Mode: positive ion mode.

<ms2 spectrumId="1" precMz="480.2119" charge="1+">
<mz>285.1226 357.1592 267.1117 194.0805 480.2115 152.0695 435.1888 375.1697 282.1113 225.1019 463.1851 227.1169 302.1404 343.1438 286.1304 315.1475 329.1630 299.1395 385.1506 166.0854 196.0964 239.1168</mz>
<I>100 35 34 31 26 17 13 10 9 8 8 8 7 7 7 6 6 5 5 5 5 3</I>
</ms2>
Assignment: Likely formula C26H29N3O6 ([M+H]+, ion C26H30N3O6+). Likely class: Tetrapyrroles and derivatives. Eluted at 599 s.
Structure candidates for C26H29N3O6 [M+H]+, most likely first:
  C=CC1=C(C)C(=Cc2[nH]c(Cc3[nH]c(C=O)c(C)c3CCC(=O)O)c(CCC(=O)O)c2C)NC1=O, p=0.11
  C=CC1=C(C)C(=O)NC1=Cc1[nH]c(Cc2[nH]c(C=O)c(C)c2CCC(=O)O)c(CCC(=O)O)c1C, p=0.09
  none of these, p=0.80
Peaks:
  152.0695: C8H10NO2+
  166.0854: C9H12NO2+
  194.0805: C10H12NO3+
  196.0964: C10H14NO3+
  227.1169: C14H15N2O+
  267.1117: C16H15N2O2+
  282.1113: C17H16NO3+
  285.1226: C16H17N2O3+
  315.1475: C21H19N2O+
  329.1630: C22H21N2O+
  435.1888: C25H27N2O5+ (CH3NO lost)
  463.1851: C26H27N2O6+ (NH3 lost)
  480.2115: C26H30N3O6+ precursor

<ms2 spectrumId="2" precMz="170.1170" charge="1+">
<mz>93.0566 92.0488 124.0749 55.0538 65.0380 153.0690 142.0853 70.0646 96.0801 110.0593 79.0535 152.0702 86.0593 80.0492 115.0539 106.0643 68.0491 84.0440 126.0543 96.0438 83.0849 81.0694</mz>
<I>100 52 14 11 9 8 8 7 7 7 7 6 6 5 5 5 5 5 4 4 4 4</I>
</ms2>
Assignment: Ion formula C9H16NO2+; adduct and structure open. Eluted at 604 s.
Peaks:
  55.0538: C4H7+
  65.0380: C5H5+
  68.0491: C4H6N+
  70.0646: C4H8N+
  79.0535: C6H7+ (C3H9NO2 lost)
  80.0492: C5H6N+ (C4H10O2 lost)
  84.0440: C4H6NO+ (C5H10O lost)
  86.0593: C4H8NO+ (C5H8O lost)
  92.0488: C6H6N+ (C3H10O2 lost)
  93.0566: C6H7N+•
  96.0438: C5H6NO+ (C4H10O lost)
  96.0801: C6H10N+ (C3H6O2 lost)
  106.0643: C7H8N+ (C2H8O2 lost)
  110.0593: C6H8NO+ (C3H8O lost)
  124.0749: C7H10NO+ (C2H6O lost)
  126.0543: C6H8NO2+ (C3H8 lost)
  142.0853: C7H12NO2+ (C2H4 lost)

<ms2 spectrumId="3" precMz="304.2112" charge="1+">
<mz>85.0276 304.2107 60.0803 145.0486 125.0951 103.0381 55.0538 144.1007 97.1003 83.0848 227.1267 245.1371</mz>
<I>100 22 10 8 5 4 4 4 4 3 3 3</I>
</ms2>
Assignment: acylcarnitine; CAR 8:0;O; C15H29NO5; [M+H]+. The places of the oxygens and of any double bond are not determined. Eluted at 604 s.
Peaks:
  60.0803: C3H10N+
  85.0276: C4H5O2+
  125.0951: C8H13O+
  145.0486: C6H9O4+
  304.2107: C15H30NO5+ precursor

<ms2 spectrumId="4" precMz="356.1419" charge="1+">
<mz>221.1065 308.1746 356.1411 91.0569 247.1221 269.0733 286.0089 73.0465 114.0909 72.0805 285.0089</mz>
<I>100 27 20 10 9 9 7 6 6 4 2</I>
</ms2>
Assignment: Ion formula C19H22N3O2S+; adduct and structure open. Likely class: Benzothiazepines. Eluted at 607 s.
Peaks:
  72.0805: C4H10N+
  91.0569: C4H11S+
  114.0909: C6H12NO+
  221.1065: C15H13N2+
  247.1221: C17H15N2+
  269.0733: C15H13N2OS+ (C4H9NO lost)
  308.1746: C19H22N3O+ (OS lost)
  356.1411: C19H22N3O2S+ precursor

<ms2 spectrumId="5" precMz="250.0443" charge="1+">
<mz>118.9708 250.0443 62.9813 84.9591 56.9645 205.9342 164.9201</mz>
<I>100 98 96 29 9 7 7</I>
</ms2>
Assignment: No confident match or formula. Eluted at 617 s.

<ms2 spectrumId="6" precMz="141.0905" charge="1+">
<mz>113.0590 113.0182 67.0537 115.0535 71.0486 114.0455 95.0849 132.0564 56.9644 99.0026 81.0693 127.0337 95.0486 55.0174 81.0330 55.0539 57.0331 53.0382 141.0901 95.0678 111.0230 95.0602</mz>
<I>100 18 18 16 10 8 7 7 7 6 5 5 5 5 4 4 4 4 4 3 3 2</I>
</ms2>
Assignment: Likely formula C8H12O2 ([M+H]+, ion C8H13O2+). Eluted at 621 s.
Structure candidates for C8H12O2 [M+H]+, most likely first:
  3-Ethoxy-2-cyclohexen-1-one, CCOC1=CC(=O)CCC1, p=0.10
  ethyl hex-5-ynoate, C#CCCCC(=O)OCC, p=0.04
  none of these, p=0.86
Peaks:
  55.0174: C3H3O+ (C5H10O lost)
  67.0537: C5H7+ (C3H6O2 lost)
  71.0486: C4H7O+ (C4H6O lost)
  81.0330: C5H5O+ (C3H8O lost)
  81.0693: C6H9+ (C2H4O2 lost)
  95.0486: C6H7O+ (C2H6O lost)
  95.0849: C7H11+ (CH2O2 lost)
  113.0590: C6H9O2+ (C2H4 lost)
  141.0901: C8H13O2+ precursor

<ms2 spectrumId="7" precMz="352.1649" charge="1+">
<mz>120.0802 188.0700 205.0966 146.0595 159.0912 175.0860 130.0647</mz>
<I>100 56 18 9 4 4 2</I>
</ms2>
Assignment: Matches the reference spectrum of H-phe-trp-oh. Formula C20H21N3O3, ion [M+H]+, structure NC(Cc1ccccc1)C(=O)NC(Cc1c[nH]c2ccccc12)C(=O)O. Class: Organic acids and derivatives > Carboxylic acids and derivatives. Eluted at 623 s.
Peaks:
  120.0802: C8H10N+ phenylalanine immonium
  130.0647: C9H8N+ indolylmethyl (quinolinium)
  146.0595: C9H8NO+
  159.0912: C10H11N2+ tryptophan immonium
  175.0860: C10H11N2O+
  188.0700: C11H10NO2+ from *C(Cc1c[nH]c2ccccc12)C(=O)O
  205.0966: C11H13N2O2+ from *NC(Cc1c[nH]c2ccccc12)C(=O)O

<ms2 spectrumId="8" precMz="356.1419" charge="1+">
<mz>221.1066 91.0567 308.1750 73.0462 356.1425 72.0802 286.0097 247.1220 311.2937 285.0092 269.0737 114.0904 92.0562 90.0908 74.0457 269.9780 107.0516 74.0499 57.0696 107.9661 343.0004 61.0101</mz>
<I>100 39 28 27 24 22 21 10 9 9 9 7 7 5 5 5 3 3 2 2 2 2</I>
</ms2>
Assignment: Likely formula C19H21N3O2S ([M+H]+, ion C19H22N3O2S+). Likely class: Benzothiazepines. Eluted at 630 s.
Structure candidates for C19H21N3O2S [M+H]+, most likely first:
  O=S1c2ccccc2N=C(N2CCN(CCO)CC2)c2ccccc21 (in silico), p=0.22
  none of these, p=0.78
Peaks:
  72.0802: C4H10N+
  90.0908: C4H12NO+
  91.0567: C4H11S+
  114.0904: C6H12NO+
  221.1066: C15H13N2+
  247.1220: C17H15N2+
  356.1425: C19H22N3O2S+ precursor

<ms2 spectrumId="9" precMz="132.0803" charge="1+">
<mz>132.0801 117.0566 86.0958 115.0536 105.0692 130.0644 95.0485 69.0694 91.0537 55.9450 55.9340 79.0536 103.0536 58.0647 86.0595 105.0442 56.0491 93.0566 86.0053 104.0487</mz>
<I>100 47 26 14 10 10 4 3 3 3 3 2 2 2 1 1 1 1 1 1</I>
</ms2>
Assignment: Ion formula C9H10N+; adduct and structure open. Likely class: Indoles and derivatives. Eluted at 630 s.
Peaks:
  79.0536: C6H7+ (C3H3N lost)
  91.0537: C7H7+ (C2H3N lost)
  103.0536: C8H7+ (CH3N lost)
  105.0692: C8H9+ (HCN lost)
  115.0536: C9H7+ (NH3 lost)
  117.0566: C8H7N+•
  132.0801: C9H10N+ precursor

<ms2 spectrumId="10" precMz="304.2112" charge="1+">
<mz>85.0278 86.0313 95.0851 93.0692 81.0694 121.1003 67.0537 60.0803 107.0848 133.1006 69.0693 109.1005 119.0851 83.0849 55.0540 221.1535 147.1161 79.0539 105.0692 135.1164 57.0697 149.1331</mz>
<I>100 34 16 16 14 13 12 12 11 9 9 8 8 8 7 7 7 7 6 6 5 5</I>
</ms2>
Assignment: Lipid: CAR 8:0;O (C15H29NO5, [M+H]+). Eluted at 637 s.
Peaks:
  55.0540: C4H7+
  57.0697: C4H9+
  60.0803: C3H10N+
  67.0537: C5H7+
  69.0693: C5H9+
  79.0539: C6H7+
  81.0694: C6H9+
  83.0849: C6H11+
  85.0278: C4H5O2+
  93.0692: C7H9+
  95.0851: C7H11+
  105.0692: C8H9+
  107.0848: C8H11+
  109.1005: C8H13+
  119.0851: C9H11+
  121.1003: C9H13+
  133.1006: C10H13+
  135.1164: C10H15+
  147.1161: C11H15+

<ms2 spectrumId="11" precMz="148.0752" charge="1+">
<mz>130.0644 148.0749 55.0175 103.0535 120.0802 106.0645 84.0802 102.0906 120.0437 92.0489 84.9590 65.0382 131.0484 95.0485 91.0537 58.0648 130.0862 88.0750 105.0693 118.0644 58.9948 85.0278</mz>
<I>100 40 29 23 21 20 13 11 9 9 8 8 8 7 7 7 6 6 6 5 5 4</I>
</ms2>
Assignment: Ion formula C9H10NO+; adduct and structure open. Eluted at 642 s.
Peaks:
  55.0175: C3H3O+ (C6H7N lost)
  65.0382: C5H5+ (C4H5NO lost)
  91.0537: C7H7+ (C2H3NO lost)
  92.0489: C6H6N+ (C3H4O lost)
  95.0485: C6H7O+ (C3H3N lost)
  103.0535: C8H7+ (CH3NO lost)
  105.0693: C8H9+ (HNCO lost)
  106.0645: C7H8N+ (C2H2O lost)
  118.0644: C8H8N+ (CH2O lost)
  120.0437: C7H6NO+ (C2H4 lost)
  120.0802: C8H10N+ (CO lost)
  130.0644: C9H8N+ (H2O lost)
  131.0484: C9H7O+ (NH3 lost)
  148.0749: C9H10NO+ precursor

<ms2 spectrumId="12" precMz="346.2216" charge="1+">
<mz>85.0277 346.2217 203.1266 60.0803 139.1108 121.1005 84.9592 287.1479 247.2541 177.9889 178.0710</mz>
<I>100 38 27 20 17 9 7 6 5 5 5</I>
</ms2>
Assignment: CAR 10:1;O2, C17H31NO6, [M+H]+; acylcarnitine by its class-specific fragments. Eluted at 655 s.
Peaks:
  60.0803: C3H10N+
  85.0277: C4H5O2+
  121.1005: C9H13+
  139.1108: C9H15O+
  203.1266: C10H19O4+
  287.1479: C14H23O6+ (C3H9N lost)
  346.2217: C17H32NO6+ precursor

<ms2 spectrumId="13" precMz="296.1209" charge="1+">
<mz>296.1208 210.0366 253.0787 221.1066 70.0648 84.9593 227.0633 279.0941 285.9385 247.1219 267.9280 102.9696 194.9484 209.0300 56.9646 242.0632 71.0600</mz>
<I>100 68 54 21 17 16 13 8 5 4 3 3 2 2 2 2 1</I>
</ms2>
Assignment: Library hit: c1ccc2c(c1)N=C(N1CCNCC1)c1ccccc1S2; C17H17N3S; [M+H]+. Isomers are not excluded. Class: Organoheterocyclic compounds / Benzothiazepines. Eluted at 660 s.
Peaks:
  70.0648: C4H8N+
  71.0600: C3H7N2+
  210.0366: C13H8NS+ from *C1=Nc2ccccc2Sc2ccccc21
  221.1066: C15H13N2+ (C2H5NS lost)
  227.0633: C13H11N2S+ (C4H7N lost)
  247.1219: C17H15N2+ (H3NS lost)
  253.0787: C15H13N2S+ (C2H5N lost)
  279.0941: C17H15N2S+ (NH3 lost)
  296.1208: C17H18N3S+ precursor

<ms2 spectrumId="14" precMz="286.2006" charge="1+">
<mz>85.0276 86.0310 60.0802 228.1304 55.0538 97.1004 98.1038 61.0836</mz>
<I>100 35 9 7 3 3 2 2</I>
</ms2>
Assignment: Lipid: CAR 8:1 (C15H27NO4, [M+H]+). Eluted at 673 s.
Peaks:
  60.0802: C3H10N+
  85.0276: C4H5O2+

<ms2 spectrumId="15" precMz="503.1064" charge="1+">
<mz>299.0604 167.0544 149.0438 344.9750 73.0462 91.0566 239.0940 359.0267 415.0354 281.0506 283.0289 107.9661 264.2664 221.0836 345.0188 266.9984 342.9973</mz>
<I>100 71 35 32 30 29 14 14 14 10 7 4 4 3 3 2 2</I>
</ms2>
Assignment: Unknown. Eluted at 688 s.

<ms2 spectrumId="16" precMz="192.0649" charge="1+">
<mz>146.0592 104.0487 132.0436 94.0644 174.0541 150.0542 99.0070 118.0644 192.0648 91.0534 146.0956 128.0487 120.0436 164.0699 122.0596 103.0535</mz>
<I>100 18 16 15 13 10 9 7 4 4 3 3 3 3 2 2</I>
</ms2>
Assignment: Likely formula C10H9NO3 ([M+H]+, ion C10H10NO3+). Eluted at 690 s.
Peaks:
  94.0644: C6H8N+ (C4H2O3 lost)
  99.0070: C4H3O3+ (C6H7N lost)
  104.0487: C7H6N+ (C3H4O3 lost)
  118.0644: C8H8N+ (C2H2O3 lost)
  132.0436: C8H6NO+ (C2H4O2 lost)
  146.0592: C9H8NO+ (CH2O2 lost)
  150.0542: C8H8NO2+ (C2H2O lost)
  174.0541: C10H8NO2+ (H2O lost)
  192.0648: C10H10NO3+ precursor

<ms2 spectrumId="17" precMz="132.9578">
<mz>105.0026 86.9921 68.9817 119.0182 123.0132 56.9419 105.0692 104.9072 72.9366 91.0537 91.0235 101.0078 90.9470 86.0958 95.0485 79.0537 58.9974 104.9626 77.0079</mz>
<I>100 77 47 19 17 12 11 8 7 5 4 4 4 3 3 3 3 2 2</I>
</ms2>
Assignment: Unknown. Eluted at 698 s.

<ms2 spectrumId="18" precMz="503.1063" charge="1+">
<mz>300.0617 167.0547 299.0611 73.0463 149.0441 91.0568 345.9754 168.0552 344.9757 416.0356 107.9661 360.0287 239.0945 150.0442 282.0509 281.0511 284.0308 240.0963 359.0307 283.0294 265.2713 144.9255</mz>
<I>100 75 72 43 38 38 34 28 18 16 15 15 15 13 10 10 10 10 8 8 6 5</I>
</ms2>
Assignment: Unknown. Eluted at 700 s.

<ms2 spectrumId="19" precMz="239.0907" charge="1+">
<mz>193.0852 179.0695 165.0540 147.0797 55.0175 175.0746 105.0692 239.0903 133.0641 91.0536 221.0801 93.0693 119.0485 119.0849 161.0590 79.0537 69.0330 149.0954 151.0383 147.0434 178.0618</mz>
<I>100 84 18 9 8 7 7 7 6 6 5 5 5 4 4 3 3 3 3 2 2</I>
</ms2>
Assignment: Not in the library, but it fragments like 7,8-dihydroxy-3,5,7-trimethyl-8H-isochromen-6-one (CC1=CC2=C(C)C(=O)C(C)(O)C(O)C2=CO1) offset by +15.9949 = +O. Ion C12H15O5+, neutral C12H14O5. The link is tentative. Eluted at 702 s.
Peaks:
  55.0175: C3H3O+
  79.0537: C6H7+
  91.0536: C7H7+
  93.0693: C7H9+
  105.0692: C8H9+
  119.0485: C8H7O+
  119.0849: C9H11+
  133.0641: C9H9O+
  147.0434: C9H7O2+ (C3H8O3 lost)
  147.0797: C10H11O+ (C2H4O4 lost)
  149.0954: C10H13O+ (C2H2O4 lost)
  161.0590: C10H9O2+ (C2H6O3 lost)
  175.0746: C11H11O2+ (CH2O2 + H2O lost)
  179.0695: C10H11O3+ (C2H4O2 lost)
  193.0852: C11H13O3+ (CH2O2 lost)
  221.0801: C12H13O4+ (H2O lost)
  239.0903: C12H15O5+ precursor

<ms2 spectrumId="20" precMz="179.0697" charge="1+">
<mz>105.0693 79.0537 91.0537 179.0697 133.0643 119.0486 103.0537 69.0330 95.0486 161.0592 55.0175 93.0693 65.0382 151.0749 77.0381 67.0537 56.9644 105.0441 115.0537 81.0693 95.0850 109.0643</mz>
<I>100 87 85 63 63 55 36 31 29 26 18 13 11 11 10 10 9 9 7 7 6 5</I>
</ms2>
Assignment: Ion formula C10H11O3+; adduct and structure open. Possibly formed in the source. Possibly an in-source product of scan 19. Eluted at 703 s.
Peaks:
  55.0175: C3H3O+
  65.0382: C5H5+
  67.0537: C5H7+
  69.0330: C4H5O+
  77.0381: C6H5+
  79.0537: C6H7+
  81.0693: C6H9+ (C4H2O3 lost)
  91.0537: C7H7+ (C3H4O3 lost)
  93.0693: C7H9+ (C3H2O3 lost)
  95.0486: C6H7O+ (C4H4O2 lost)
  95.0850: C7H11+ (C3O3 lost)
  103.0537: C8H7+ (C2H4O3 lost)
  105.0693: C8H9+ (C2H2O3 lost)
  109.0643: C7H9O+ (C3H2O2 lost)
  115.0537: C9H7+ (CH2O2 + H2O lost)
  119.0486: C8H7O+ (C2H4O2 lost)
  133.0643: C9H9O+ (CH2O2 lost)
  151.0749: C9H11O2+ (CO lost)
  161.0592: C10H9O2+ (H2O lost)
  179.0697: C10H11O3+ precursor

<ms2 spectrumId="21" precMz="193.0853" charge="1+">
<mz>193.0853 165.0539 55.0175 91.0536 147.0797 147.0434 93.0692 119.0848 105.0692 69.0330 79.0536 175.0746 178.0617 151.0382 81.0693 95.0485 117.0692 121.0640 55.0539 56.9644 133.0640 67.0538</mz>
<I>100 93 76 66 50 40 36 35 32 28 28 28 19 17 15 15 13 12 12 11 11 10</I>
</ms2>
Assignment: Ion formula C11H13O3+; adduct and structure open. Possibly formed in the source. May be an in-source fragment of scan 19. Eluted at 704 s.
Peaks:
  55.0175: C3H3O+
  55.0539: C4H7+
  67.0538: C5H7+
  69.0330: C4H5O+
  79.0536: C6H7+
  81.0693: C6H9+
  91.0536: C7H7+
  93.0692: C7H9+
  95.0485: C6H7O+ (C5H6O2 lost)
  105.0692: C8H9+ (C3H4O3 lost)
  117.0692: C9H9+ (C2H4O3 lost)
  119.0848: C9H11+ (C2H2O3 lost)
  121.0640: C8H9O+ (C3H4O2 lost)
  133.0640: C9H9O+ (C2H4O2 lost)
  147.0434: C9H7O2+ (C2H6O lost)
  147.0797: C10H11O+ (CH2O2 lost)
  151.0382: C8H7O3+ (C3H6 lost)
  165.0539: C9H9O3+ (C2H4 lost)
  175.0746: C11H11O2+ (H2O lost)
  178.0617: C10H10O3+•
  193.0853: C11H13O3+ precursor

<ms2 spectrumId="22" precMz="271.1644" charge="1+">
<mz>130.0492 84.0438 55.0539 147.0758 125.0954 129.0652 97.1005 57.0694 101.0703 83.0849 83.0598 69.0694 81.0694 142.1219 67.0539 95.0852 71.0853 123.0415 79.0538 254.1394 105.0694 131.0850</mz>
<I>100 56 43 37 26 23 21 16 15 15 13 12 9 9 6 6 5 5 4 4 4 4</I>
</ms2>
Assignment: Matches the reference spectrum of FA 8:1 amide of glutamine: C13H22N2O4, ion [M+H]+. (N-acyl amide). Eluted at 727 s.
Peaks:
  55.0539: C4H7+
  67.0539: C5H7+
  69.0694: C5H9+
  79.0538: C6H7+
  81.0694: C6H9+
  83.0598: C4H7N2+
  83.0849: C6H11+
  84.0438: C4H6NO+
  97.1005: C7H13+
  101.0703: C4H9N2O+
  125.0954: C8H13O+
  129.0652: C5H9N2O2+
  130.0492: C5H8NO3+
  142.1219: C8H16NO+
  147.0758: C5H11N2O3+

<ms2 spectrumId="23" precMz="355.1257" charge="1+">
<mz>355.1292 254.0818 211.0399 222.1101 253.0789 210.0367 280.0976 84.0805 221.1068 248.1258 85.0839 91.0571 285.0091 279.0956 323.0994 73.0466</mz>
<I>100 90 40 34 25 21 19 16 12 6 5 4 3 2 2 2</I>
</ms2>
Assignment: Not annotated. Eluted at 737 s.

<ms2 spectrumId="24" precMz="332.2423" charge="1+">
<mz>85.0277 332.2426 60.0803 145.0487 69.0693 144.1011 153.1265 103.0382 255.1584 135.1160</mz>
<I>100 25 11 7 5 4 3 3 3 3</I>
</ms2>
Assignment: [M+H]+ of CAR 10:0;O, C17H33NO5 (rule-based lipid annotation). Eluted at 737 s.
Peaks:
  60.0803: C3H10N+
  69.0693: C5H9+
  85.0277: C4H5O2+
  145.0487: C6H9O4+
  332.2426: C17H34NO5+ precursor

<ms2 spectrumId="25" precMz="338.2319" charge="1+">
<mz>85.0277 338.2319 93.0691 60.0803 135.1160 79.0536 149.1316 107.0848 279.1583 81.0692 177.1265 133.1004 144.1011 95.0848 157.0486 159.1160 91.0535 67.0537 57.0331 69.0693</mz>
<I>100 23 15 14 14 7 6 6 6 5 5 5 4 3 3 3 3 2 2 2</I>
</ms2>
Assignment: acylcarnitine; CAR 12:3; C19H31NO4; [M+H]+. Eluted at 739 s.
Peaks:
  60.0803: C3H10N+
  79.0536: C6H7+
  81.0692: C6H9+
  85.0277: C4H5O2+
  93.0691: C7H9+
  107.0848: C8H11+
  133.1004: C10H13+
  135.1160: C10H15+
  149.1316: C11H17+
  177.1265: C12H17O+
  279.1583: C16H23O4+ (C3H9N lost)
  338.2319: C19H32NO4+ precursor

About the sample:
Organism or sample type: Homo sapiens
Acquired on: Orbitrap Fusion Lumos
Method: C18 HSS T3, positive mode
Material: plasma (NIST SRM 1950)
Extract: cold ethanol protein precipitation
Study: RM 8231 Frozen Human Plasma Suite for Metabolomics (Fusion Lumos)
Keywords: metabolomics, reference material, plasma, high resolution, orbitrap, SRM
